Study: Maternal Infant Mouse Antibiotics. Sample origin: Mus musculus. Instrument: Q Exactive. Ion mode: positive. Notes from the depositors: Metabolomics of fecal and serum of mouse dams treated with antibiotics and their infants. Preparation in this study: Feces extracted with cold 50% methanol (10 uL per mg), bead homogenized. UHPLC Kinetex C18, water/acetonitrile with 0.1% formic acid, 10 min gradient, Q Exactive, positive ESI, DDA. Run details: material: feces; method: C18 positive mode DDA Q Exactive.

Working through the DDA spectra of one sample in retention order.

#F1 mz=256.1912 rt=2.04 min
67.0546 | 1 [C5H7+ (C9H19NO3 lost)]
70.0655 | 1 [C4H8N+ (C10H18O3 lost)]
91.8911 | 1
105.0337 | 1 [C7H5O+ (C7H21NO2 lost)]
133.0862 | 1
149.0601 | 3
163.0757 | 1
220.1700 | 6 [C14H22NO+ (2 H2O lost)]
221.1735 | 1
238.1806 | 11 [C14H24NO2+ (H2O lost)]
239.1843 | 1
256.1911 | 100 [precursor]
Interpretation: Ion C14H26NO3+, likely [M+H]+ of C14H25NO3; structure open.

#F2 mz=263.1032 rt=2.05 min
72.0812 | 15 [C4H10N+ (C9H5NO4 lost)]
104.0530 | 5
116.0708 | 20 [C5H10NO2+ (C8H5NO2 lost)]
120.0810 | 18 [C8H10N+ (C5H5NO4 lost)]
130.0654 | 11 [C9H8N+ (C4H7NO4 lost)]
157.0763 | 100 [C10H9N2+ (C3H6O4 lost)]
158.0604 | 11 [C10H8NO+ (C3H7NO3 lost)]
158.0795 | 14
164.0742 | 16
175.0869 | 60 [C10H11N2O+ (C3H4O3 lost)]
176.0903 | 6
203.0817 | 27 [C11H11N2O2+ (C2H4O2 lost)]
217.0975 | 5 [C12H13N2O2+ (CH2O2 lost)]
221.0925 | 24 [C11H13N2O3+ (C2H2O lost)]
245.0927 | 10 [C13H13N2O3+ (H2O lost)]
263.1032 | 5 [precursor]
Interpretation: Ion C13H15N2O4+, likely [M+H]+ of C13H14N2O4; structure open. Class: Indoles and derivatives.
Structure candidates for C13H14N2O4 [M+H]+, most likely first: CC(=O)N1C(C(=O)O)CC2(O)c3ccccc3NC12: 0.40 | 2-acetamido-3-(2-oxo-1,3-dihydroindol-3-yl)propanoic acid, CC(=O)NC(CC1C(=O)Nc2ccccc21)C(=O)O: 0.16 | none of these: 0.44

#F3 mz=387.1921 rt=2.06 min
60.0813 | 100 [C3H10N+]
70.0655 | 8 [C4H8N+]
72.0812 | 9 [C4H10N+]
86.0966 | 12 [C5H12N+]
91.8910 | 9
107.0493 | 45 [C7H7O+]
116.0708 | 14 [C5H10NO2+]
121.0649 | 48 [C8H9O+]
136.0758 | 26 [C8H10NO+]
146.0603 | 13 [C9H8NO+]
147.0443 | 22 [C9H7O2+]
148.0761 | 9 [C9H10NO+]
162.0553 | 74 [C9H8NO2+]
174.0551 | 8 [C10H8NO2+]
207.0651 | 20 [C11H11O4+ (C10H16N2O lost)]
208.0606 | 25 [C10H10NO4+ (C11H17NO lost)]
222.0765 | 44 [C11H12NO4+ (C10H15NO lost)]
223.0800 | 8
237.0915 | 8 [C16H13O2+ (C5H14N2O3 lost)]
300.1237 | 16 [C17H18NO4+ (C4H9NO lost)]
328.1183 | 12 [C18H18NO5+ (C3H9N lost)]
387.1922 | 69 [precursor]
Interpretation: Ion C21H27N2O5+, likely [M]+ of C21H27N2O5; structure open. Class: Carboxylic acids and derivatives.
Structure candidates for C21H27N2O5 [M]+, most likely first: C[N+](C)(C)C(Cc1ccc(O)cc1)C(=O)NC(Cc1ccc(O)cc1)C(=O)O (in silico): 0.22 | none of these: 0.78

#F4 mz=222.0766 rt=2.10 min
58.0657 | 11 [C3H8N+ (C8H4O4 lost)]
91.0544 | 4 [C7H7+ (C4H5NO4 lost)]
119.0494 | 15 [C8H7O+ (C3H5NO3 lost)]
130.0653 | 7 [C9H8N+ (C2H4O4 lost)]
147.0443 | 100 [C9H7O2+ (C2H5NO2 lost)]
148.0476 | 10
176.0708 | 13 [C10H10NO2+ (CH2O2 lost)]
178.1228 | 8
Interpretation: Composition C11H12NO4+; not identified further.

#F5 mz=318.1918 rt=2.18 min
55.0548 | 5 [C4H7+]
60.0813 | 21 [C3H10N+]
72.0811 | 5 [C4H10N+]
83.0858 | 21 [C6H11+]
85.0286 | 62 [C4H5O2+]
86.0967 | 5 [C5H12N+]
95.0854 | 4 [C7H11+]
111.0806 | 16 [C7H11O+]
121.0650 | 5 [C8H9O+ (C7H19NO5 lost)]
129.0912 | 7 [C7H13O2+ (C8H15NO4 lost)]
139.0757 | 14 [C8H11O2+ (C7H17NO4 lost)]
144.1021 | 5 [C7H14NO2+ (C8H14O4 lost)]
146.0602 | 3 [C9H8NO+ (C6H20O5 lost)]
157.0862 | 42 [C8H13O3+ (C7H15NO3 lost)]
158.0896 | 5
160.0794 | 3
172.1335 | 4 [C9H18NO2+ (C6H10O4 lost)]
175.0968 | 44 [C8H15O4+ (C7H13NO2 lost)]
176.0998 | 4
241.1075 | 4 [C12H17O5+ (C3H11NO lost)]
259.1181 | 18 [C12H19O6+ (C3H9N lost)]
318.1917 | 100 [precursor]
Interpretation: [M+H]+ of CAR 8:1;O2, C15H27NO6 (rule-based lipid annotation). Only the carbons, unsaturation and extra oxygens of the chain are known.

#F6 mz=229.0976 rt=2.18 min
74.0240 | 5 [C2H4NO2+ (C11H9N lost)]
105.0701 | 9 [C8H9+ (C5H4N2O2 lost)]
111.0806 | 4
130.0654 | 14 [C9H8N+ (C4H5NO2 lost)]
133.1015 | 7 [C10H13+ (C3N2O2 lost)]
135.0806 | 4 [C9H11O+ (C4H2N2O lost)]
144.0809 | 5 [C10H10N+ (C3H3NO2 lost)]
146.0602 | 11 [C9H8NO+ (C4H5NO lost)]
149.0599 | 6 [C9H9O2+ (C4H4N2 lost)]
153.0913 | 5
154.0652 | 4 [C11H8N+ (C2H5NO2 lost)]
155.0705 | 6
157.0890 | 5
158.0967 | 77 [C11H12N+ (C2HNO2 lost)]
168.0810 | 15 [C12H10N+ (CH3NO2 lost)]
183.0919 | 61 [C12H11N2+ (CH2O2 lost)]
184.0953 | 9
188.0707 | 27 [C11H10NO2+ (C2H3N lost)]
193.1225 | 5
213.1127 | 4
214.0865 | 26
229.0975 | 100 [precursor]
Interpretation: Composition C13H13N2O2+; not identified further.

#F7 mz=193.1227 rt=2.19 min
58.0657 | 23
59.0497 | 8 [C3H7O+ (C9H10O lost)]
67.0547 | 9 [C5H7+ (C7H10O2 lost)]
89.0598 | 6
91.0544 | 14 [C7H7+ (C5H10O2 lost)]
105.0701 | 42 [C8H9+ (C4H8O2 lost)]
119.0858 | 5 [C9H11+ (C3H6O2 lost)]
128.0193 | 7
131.0858 | 12 [C10H11+ (C2H6O2 lost)]
133.0650 | 39 [C9H9O+ (C3H8O lost)]
133.1014 | 100 [C10H13+ (C2H4O2 lost)]
134.0687 | 5
134.1047 | 9
135.0442 | 61 [C8H7O2+ (C4H10 lost)]
135.1168 | 5 [C10H15+ (C2H2O2 lost)]
147.1171 | 8 [C11H15+ (CH2O2 lost)]
153.0547 | 8
161.0600 | 40
170.9733 | 5
175.1122 | 6 [C12H15O+ (H2O lost)]
177.1042 | 6
193.1222 | 12 [precursor]
Interpretation: Composition C12H17O2+; not identified further.
Structure candidates for C12H16O2 [M+H]+, most likely first: CC(=O)OC1CC2CC1C1CC=CC21: 0.21 | C=C(C)C1C=CC2(C)OC(=O)CC2C1: 0.06 | none of these: 0.73

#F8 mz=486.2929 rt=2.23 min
70.0655 | 56 [C4H8N+]
72.0812 | 18 [C4H10N+]
85.0286 | 5 [C4H5O2+]
86.0966 | 22 [C5H12N+]
116.0708 | 4 [C5H10NO2+]
130.0654 | 40 [C9H8N+]
157.0974 | 16 [C7H13N2O2+]
157.1338 | 11 [C8H17N2O+]
172.0760 | 8 [C11H10NO+]
176.0710 | 10 [C10H10NO2+]
177.0551 | 5 [C10H9O3+]
185.0923 | 17 [C8H13N2O3+]
185.1288 | 12 [C9H17N2O2+]
215.1394 | 100 [C10H19N2O3+]
216.1429 | 10
284.1606 | 6 [C13H22N3O4+]
302.1714 | 16 [C13H24N3O5+ (C9H16N2O2 lost)]
Interpretation: Ion C22H40N5O7+, likely [M+H]+ of C22H39N5O7; structure open. Class: Polypeptides.

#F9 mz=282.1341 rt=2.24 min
86.0602 | 89 [C4H8NO+ (C10H12O4 lost)]
87.0442 | 16 [C4H7O2+ (C10H13NO3 lost)]
104.0707 | 40 [C4H10NO2+ (C10H10O3 lost)]
120.0810 | 12 [C8H10N+ (C6H10O5 lost)]
137.0599 | 99 [C8H9O2+ (C6H11NO3 lost)]
138.0634 | 7
179.0705 | 100 [C10H11O3+ (C4H9NO2 lost)]
180.0737 | 11
282.1335 | 9 [precursor]
Interpretation: Ion C14H20NO5+, likely [M+H]+ of C14H19NO5; structure open.
Structure candidates for C14H19NO5 [M+H]+, most likely first: COc1cc(CCC(=O)NCCCC(=O)O)ccc1O: 0.48 | none of these: 0.52

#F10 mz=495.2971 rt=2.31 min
55.0327 | 4
56.0500 | 8 [C3H6N+]
58.0656 | 6 [C3H8N+]
72.0811 | 4 [C4H10N+]
84.0810 | 25 [C5H10N+]
98.0966 | 20 [C6H12N+]
100.0758 | 36 [C5H10NO+]
112.1122 | 39 [C7H14N+]
113.0710 | 5 [C5H9N2O+]
129.1388 | 13 [C7H17N2+]
155.1181 | 34 [C8H15N2O+]
213.0911 | 8 [C14H13O2+]
225.0914 | 11 [C15H13O2+]
253.0868 | 6 [C16H13O3+]
271.0968 | 13 [C16H15O4+]
350.1760 | 5 [C22H24NO3+ (C6H15N3O lost)]
421.2131 | 9 [C25H29N2O4+ (C3H10N2 lost)]
452.2542 | 12 [C26H34N3O4+ (C2H5N lost)]
466.2708 | 20 [C27H36N3O4+ (CH3N lost)]
467.2737 | 8
478.2698 | 7 [C28H36N3O4+ (NH3 lost)]
495.2972 | 100 [precursor]
Interpretation: Ion C28H39N4O4+, likely [M+H]+ of C28H38N4O4; structure open. Class: Macrolactams.
Structure candidates for C28H38N4O4 [M+H]+, most likely first: O=C1CC2NCCCNCCCCN(CCCN1)C(=O)CCc1ccc(O)c(c1)Oc1ccc2cc1 (in silico): 0.17 | O=C1CC2NCCCNCCCCN(CCCN1)C(=O)C(Cc1ccc(O)cc1)c1cc2ccc1O (in silico): 0.03 | none of these: 0.80

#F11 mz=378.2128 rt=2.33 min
91.0544 | 7 [C7H7+]
105.0700 | 4 [C8H9+]
131.0858 | 9 [C10H11+]
133.1014 | 100 [C10H13+]
134.1047 | 10
147.1171 | 9 [C11H15+]
175.1120 | 13 [C12H15O+]
193.1226 | 37 [C12H17O2+ (C5H15NO6 lost)]
194.1258 | 6
211.1332 | 5 [C12H19O3+ (C5H13NO5 lost)]
Interpretation: Ion C17H32NO8+, likely [M+NH4]+ of C17H28O8; structure open.

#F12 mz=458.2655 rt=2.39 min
70.0656 | 7 [C4H8N+]
72.0812 | 83 [C4H10N+]
86.0966 | 5 [C5H12N+]
100.0758 | 5 [C5H10NO+]
107.0492 | 13 [C7H7O+]
112.1122 | 6 [C7H14N+]
123.0441 | 10 [C7H7O2+]
149.0600 | 8 [C9H9O2+]
165.0548 | 13 [C9H9O3+]
201.0546 | 7 [C12H9O3+]
205.1340 | 16 [C12H17N2O+]
206.1179 | 100 [C12H16NO2+]
207.1214 | 14
221.1291 | 8 [C12H17N2O2+]
222.1129 | 61 [C12H16NO3+]
223.1163 | 6
236.1287 | 8 [C13H18NO3+]
277.1916 | 5 [C16H25N2O2+ (C9H11NO3 lost)]
293.1865 | 5 [C16H25N2O3+ (C9H11NO2 lost)]
323.0918 | 6
441.2384 | 6 [C25H33N2O5+ (NH3 lost)]
458.2655 | 44 [precursor]
Interpretation: Ion C25H36N3O5+, likely [M+H]+ of C25H35N3O5; structure open. Class: Phenols.
Structure candidates for C25H35N3O5 [M+H]+, most likely first: NCCCCN(CCCNC(=O)CCc1ccc(O)cc1)C(=O)CCc1ccc(O)c(O)c1 (in silico): 0.10 | NCCCCN(CCCNC(=O)CCc1ccc(O)c(O)c1)C(=O)CCc1ccc(O)cc1 (in silico): 0.06 | none of these: 0.84

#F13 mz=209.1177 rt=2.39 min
69.0703 | 6 [C5H9+ (C7H8O3 lost)]
79.0545 | 8 [C6H7+ (C6H10O3 lost)]
87.0442 | 7 [C4H7O2+ (C8H10O lost)]
91.0544 | 7 [C7H7+ (C5H10O3 lost)]
93.0701 | 10 [C7H9+ (C5H8O3 lost)]
95.0494 | 7 [C6H7O+ (C6H10O2 lost)]
105.0337 | 53 [C7H5O+ (C5H12O2 lost)]
105.0700 | 12 [C8H9+ (C4H8O3 lost)]
107.0858 | 14 [C8H11+ (C4H6O3 lost)]
121.0649 | 16 [C8H9O+ (C4H8O2 lost)]
121.1016 | 12 [C9H13+ (C3H4O3 lost)]
131.0858 | 46 [C10H11+ (C2H6O3 lost)]
133.1015 | 7 [C10H13+ (C2H4O3 lost)]
145.1015 | 21 [C11H13+ (CH2O2 + H2O lost)]
149.0600 | 100 [C9H9O2+ (C3H8O lost)]
149.0964 | 31 [C10H13O+ (C2H4O2 lost)]
151.0394 | 8 [C8H7O3+ (C4H10 lost)]
151.1122 | 9 [C10H15O+ (C2H2O2 lost)]
163.1118 | 11 [C11H15O+ (CH2O2 lost)]
168.0769 | 6
191.1072 | 14 [C12H15O2+ (H2O lost)]
209.1173 | 19 [precursor]
Interpretation: Composition C12H17O3+; not identified further.

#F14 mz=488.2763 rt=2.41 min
70.0655 | 8 [C4H8N+]
72.0811 | 100 [C4H10N+]
85.0285 | 4 [C4H5O2+]
86.0966 | 4 [C5H12N+]
100.0757 | 5 [C5H10NO+]
112.1121 | 6 [C7H14N+]
123.0442 | 9 [C7H7O2+]
137.0599 | 24 [C8H9O2+]
165.0550 | 13 [C9H9O3+]
179.0705 | 7 [C10H11O3+]
221.1288 | 14 [C12H17N2O2+]
222.1127 | 77 [C12H16NO3+]
223.1163 | 8
235.1443 | 18 [C13H19N2O2+]
236.1284 | 85 [C13H18NO3+]
237.1317 | 13
250.1438 | 5 [C14H20NO3+]
292.2021 | 5 [C16H26N3O2+ (C10H12O4 lost)]
293.1860 | 6 [C16H25N2O3+ (C10H13NO3 lost)]
307.2018 | 7 [C17H27N2O3+ (C9H11NO3 lost)]
324.2287 | 4 [C17H30N3O3+ (C9H8O3 lost)]
488.2761 | 28 [precursor]
Interpretation: Composition C26H38N3O6+; not identified further. Class: Phenols.

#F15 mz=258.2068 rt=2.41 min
70.0655 | 3 [C4H8N+ (C10H20O3 lost)]
84.0445 | 2 [C4H6NO+ (C10H22O2 lost)]
95.0855 | 2 [C7H11+ (C7H17NO3 lost)]
117.0700 | 2 [C9H9+ (C5H19NO3 lost)]
130.0504 | 3 [C5H8NO3+ (C9H20 lost)]
222.1855 | 6 [C14H24NO+ (2 H2O lost)]
240.1960 | 34 [C14H26NO2+ (H2O lost)]
241.1993 | 4
258.2066 | 100 [precursor]
Interpretation: Ion C14H28NO3+, likely [M+H]+ of C14H27NO3; structure open.
Structure candidates for C14H27NO3 [M+H]+, most likely first: CC1NC(CCCCCCCC(=O)O)CCC1O: 0.21 | none of these: 0.79

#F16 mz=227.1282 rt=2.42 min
67.0546 | 18 [C5H7+ (C7H12O4 lost)]
71.0495 | 23 [C4H7O+ (C8H12O3 lost)]
85.0650 | 100 [C5H9O+ (C7H10O3 lost)]
90.9767 | 37
105.0701 | 23 [C8H9+ (C4H10O4 lost)]
107.0857 | 24 [C8H11+ (C4H8O4 lost)]
109.0650 | 19 [C7H9O+ (C5H10O3 lost)]
111.0443 | 19 [C6H7O2+ (C6H12O2 lost)]
119.0857 | 25 [C9H11+ (C3H8O4 lost)]
121.1013 | 22 [C9H13+ (C3H6O4 lost)]
131.0857 | 61 [C10H11+ (C2H8O4 lost)]
133.1013 | 30 [C10H13+ (C2H6O4 lost)]
145.1013 | 27 [C11H13+ (CH6O4 lost)]
147.1171 | 22 [C11H15+ (CH4O4 lost)]
149.0599 | 50 [C9H9O2+ (C3H10O2 lost)]
149.0963 | 53 [C10H13O+ (C2H6O3 lost)]
163.1119 | 25 [C11H15O+ (CH2O2 + H2O lost)]
167.1067 | 43 [C10H15O2+ (C2H4O2 lost)]
191.1068 | 66 [C12H15O2+ (2 H2O lost)]
209.1175 | 58 [C12H17O3+ (H2O lost)]
210.1128 | 18
227.1268 | 29 [precursor]
Interpretation: Composition C12H19O4+; not identified further.

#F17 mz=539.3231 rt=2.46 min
84.0810 | 12 [C5H10N+]
98.0965 | 19 [C6H12N+]
112.1122 | 88 [C7H14N+]
129.1387 | 100 [C7H17N2+]
130.1420 | 7
147.0442 | 93 [C9H7O2+]
148.0475 | 8
151.0756 | 22 [C9H11O2+]
155.1180 | 23 [C8H15N2O+]
191.0704 | 92 [C11H11O3+]
192.0738 | 10
204.1021 | 27 [C12H14NO2+]
229.2027 | 7 [C11H25N4O+]
247.1444 | 22 [C14H19N2O2+]
248.1284 | 54 [C14H18NO3+]
249.1319 | 7
275.1756 | 9 [C16H23N2O2+]
319.2019 | 23 [C18H27N2O3+]
360.2286 | 8 [C20H30N3O3+ (C10H13NO2 lost)]
375.2393 | 13 [C20H31N4O3+ (C10H12O2 lost)]
393.2862 | 7 [C21H37N4O3+ (C9H6O2 lost)]
539.3229 | 23 [precursor]
Interpretation: Ion C30H43N4O5+, likely [M+H]+ of C30H42N4O5; structure open.
Structure candidates for C30H42N4O5 [M+H]+, most likely first: COc1ccc(C=CC(=O)N2CCCCNCCCNC(c3ccc(O)cc3)CC(=O)NCCC2)cc1OC (in silico): 0.13 | none of these: 0.87

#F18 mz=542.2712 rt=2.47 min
86.0966 | 100 [C5H12N+]
120.0810 | 13 [C8H10N+]
136.0395 | 17 [C7H6NO2+]
138.0551 | 15 [C7H8NO2+]
156.0658 | 12 [C7H10NO3+]
166.0499 | 15 [C8H8NO3+]
166.0866 | 17 [C9H12NO2+]
187.1444 | 31 [C9H19N2O2+]
191.0703 | 19 [C11H11O3+]
200.0921 | 23 [C9H14NO4+]
218.1030 | 15 [C9H16NO5+]
221.1289 | 26 [C12H17N2O2+]
251.1393 | 19 [C13H19N2O3+]
265.1549 | 54 [C14H21N2O3+]
266.1583 | 13
269.1496 | 16 [C13H21N2O4+]
279.1345 | 23 [C14H19N2O4+]
279.1703 | 24 [C15H23N2O3+]
293.1503 | 23 [C15H21N2O4+]
295.1658 | 37 [C15H23N2O4+]
313.1753 | 20
331.1872 | 12 [C15H27N2O6+]
Interpretation: Ion C25H40N3O10+, likely [M+H]+ of C25H39N3O10; structure open.
Structure candidates for C25H39N3O10 [M+H]+, most likely first: CC(C)CC(NC(=O)C(NCC(=O)C(O)C(O)C(O)CO)C(C)O)C(=O)NC(Cc1ccccc1)C(=O)O (in silico): 0.16 | CCC(C)C(NC(=O)C(NCC(=O)C(O)C(O)C(O)CO)C(C)O)C(=O)NC(Cc1ccccc1)C(=O)O (in silico): 0.03 | none of these: 0.81

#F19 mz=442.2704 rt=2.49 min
72.0811 | 54 [C4H10N+]
107.0492 | 16 [C7H7O+]
112.1122 | 4 [C7H14N+]
149.0599 | 6 [C9H9O2+]
205.1337 | 18 [C12H17N2O+]
206.1178 | 100 [C12H16NO2+]
207.1212 | 12
220.1334 | 8 [C13H18NO2+]
276.2074 | 6 [C16H26N3O+ (C9H10O3 lost)]
277.1915 | 6 [C16H25N2O2+ (C9H11NO2 lost)]
294.2179 | 5 [C16H28N3O2+ (C9H8O2 lost)]
442.2704 | 32 [precursor]
Interpretation: Composition C25H36N3O4+; not identified further.

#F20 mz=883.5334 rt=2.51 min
72.0811 | 54 [C4H10N+]
91.8903 | 13
91.8933 | 7
107.0490 | 6 [C7H7O+]
162.0553 | 10 [C9H8NO2+]
205.1339 | 17 [C12H17N2O+]
206.1177 | 99 [C12H16NO2+]
207.1213 | 11
220.1336 | 11 [C13H18NO2+]
276.2074 | 10 [C16H26N3O+]
277.1914 | 8 [C16H25N2O2+]
294.2180 | 13 [C16H28N3O2+]
426.2502 | 5
442.2703 | 100 [C25H36N3O4+]
443.2729 | 15
443.7650 | 4
644.8806 | 4
655.6064 | 4
678.4776 | 4 [C48H60N3+]
728.4661 | 4
824.6181 | 5
833.2463 | 5
Interpretation: Composition C50H71N6O8+; not identified further.

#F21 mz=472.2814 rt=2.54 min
72.0811 | 100 [C4H10N+]
100.0758 | 6 [C5H10NO+]
107.0492 | 16 [C7H7O+]
112.1122 | 8 [C7H14N+]
137.0599 | 20 [C8H9O2+]
149.0599 | 7 [C9H9O2+]
179.0703 | 7 [C10H11O3+]
205.1338 | 16 [C12H17N2O+]
206.1178 | 94 [C12H16NO2+]
207.1212 | 12
220.1335 | 5 [C13H18NO2+]
235.1444 | 15 [C13H19N2O2+]
236.1284 | 79 [C13H18NO3+]
237.1319 | 9
250.1439 | 6 [C14H20NO3+]
276.2074 | 6 [C16H26N3O+ (C10H12O4 lost)]
277.1917 | 6 [C16H25N2O2+ (C10H13NO3 lost)]
294.2179 | 5 [C16H28N3O2+ (C10H10O3 lost)]
306.2180 | 5 [C17H28N3O2+ (C9H10O3 lost)]
307.2024 | 6 [C17H27N2O3+ (C9H11NO2 lost)]
455.2549 | 5 [C26H35N2O5+ (NH3 lost)]
472.2811 | 38 [precursor]
Interpretation: Ion C26H38N3O5+, likely [M+H]+ of C26H37N3O5; structure open. Class: Phenols.
Structure candidates for C26H37N3O5 [M+H]+, most likely first: COc1cc(CCC(=O)NCCCN(CCCCN)C(=O)CCc2ccc(O)cc2)ccc1O (in silico): 0.12 | COc1cc(CCC(=O)N(CCCCN)CCCNC(=O)CCc2ccc(O)cc2)ccc1O (in silico): 0.05 | none of these: 0.83

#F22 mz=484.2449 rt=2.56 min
72.0811 | 44 [C4H10N+]
86.0966 | 4 [C5H12N+]
112.1122 | 4 [C7H14N+]
129.1389 | 5 [C7H17N2+]
145.0286 | 26 [C9H5O2+]
163.0392 | 35 [C9H7O3+]
164.0423 | 5
177.0548 | 100 [C10H9O3+]
178.0580 | 9
220.0971 | 32 [C12H14NO3+]
233.1283 | 4 [C13H17N2O2+]
234.1128 | 84 [C13H16NO3+]
235.1165 | 11
251.1395 | 10 [C13H19N2O3+]
291.1711 | 8 [C16H23N2O3+ (C10H11NO3 lost)]
305.1866 | 16 [C17H25N2O3+ (C9H9NO3 lost)]
308.1975 | 27 [C16H26N3O3+ (C10H8O3 lost)]
322.2130 | 51 [C17H28N3O3+ (C9H6O3 lost)]
323.2163 | 8
484.2449 | 19 [precursor]
Interpretation: Composition C26H34N3O6+; not identified further.

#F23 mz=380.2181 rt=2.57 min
72.0812 | 13 [C4H10N+]
74.0604 | 6 [C3H8NO+]
84.0810 | 6 [C5H10N+]
86.0966 | 16 [C5H12N+]
101.0711 | 11 [C4H9N2O+]
120.0809 | 6 [C8H10N+]
130.0654 | 9 [C9H8N+]
131.0689 | 4
142.1228 | 4 [C8H16NO+]
159.0918 | 5 [C10H11N2+]
162.0552 | 7 [C9H8NO2+]
187.1443 | 100 [C9H19N2O2+ (C10H11NO3 lost)]
188.1477 | 12
215.1393 | 14 [C10H19N2O3+ (C9H11NO2 lost)]
317.1134 | 9
334.1118 | 7
Interpretation: Ion C19H30N3O5+, likely [M+H]+ of C19H29N3O5; structure open. Class: Polypeptides.
Structure candidates for C19H29N3O5 [M+H]+, most likely first: Thr-Ile-Phe, CCC(C)C(NC(=O)C(N)C(C)O)C(=O)NC(Cc1ccccc1)C(=O)O: 0.44 | Thr-Leu-Phe, CC(C)CC(NC(=O)C(N)C(C)O)C(=O)NC(Cc1ccccc1)C(=O)O: 0.07 | none of these: 0.49

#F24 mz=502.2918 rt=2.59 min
72.0811 | 47 [C4H10N+]
100.0758 | 6 [C5H10NO+]
112.1122 | 5 [C7H14N+]
137.0599 | 31 [C8H9O2+]
179.0705 | 9 [C10H11O3+]
235.1445 | 14 [C13H19N2O2+]
236.1285 | 100 [C13H18NO3+]
237.1319 | 13
250.1443 | 7 [C14H20NO3+]
306.2178 | 4 [C17H28N3O2+ (C10H12O4 lost)]
307.2019 | 5 [C17H27N2O3+ (C10H13NO3 lost)]
502.2919 | 15 [precursor]
Interpretation: Ion C27H40N3O6+, likely [M+H]+ of C27H39N3O6; structure open. Class: Phenols.
Structure candidates for C27H39N3O6 [M+H]+, most likely first: COc1cc(CCC(=O)NCCCCNCCCNC(=O)CCc2ccc(O)c(OC)c2)ccc1O (in silico): 0.16 | COc1ccc(CCC(=O)NCCCCNCCCNC(=O)CCc2ccc(OC)c(O)c2)cc1O (in silico): 0.03 | none of these: 0.81

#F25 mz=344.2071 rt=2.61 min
60.0813 | 13 [C3H10N+]
72.0811 | 26 [C4H10N+]
81.0701 | 14 [C6H9+]
84.0810 | 21 [C5H10N+]
85.0286 | 47 [C4H5O2+]
86.0966 | 41 [C5H12N+]
95.0857 | 15 [C7H11+]
99.0805 | 15 [C6H11O+]
105.0336 | 70 [C7H5O+]
106.0370 | 14
116.0707 | 13 [C5H10NO2+]
119.0858 | 42 [C9H11+]
137.0963 | 55 [C9H13O+]
149.0602 | 18 [C9H9O2+ (C8H21NO4 lost)]
163.0755 | 100 [C10H11O2+ (C7H19NO4 lost)]
164.0789 | 33
165.0912 | 11 [C10H13O2+ (C7H17NO4 lost)]
183.1020 | 10 [C10H15O3+ (C7H15NO3 lost)]
185.1649 | 13
201.1121 | 11 [C10H17O4+ (C7H13NO2 lost)]
245.1286 | 12
344.2071 | 64 [precursor]
Interpretation: CAR 10:2;O2, C17H29NO6, [M+H]+; acylcarnitine by its class-specific fragments.
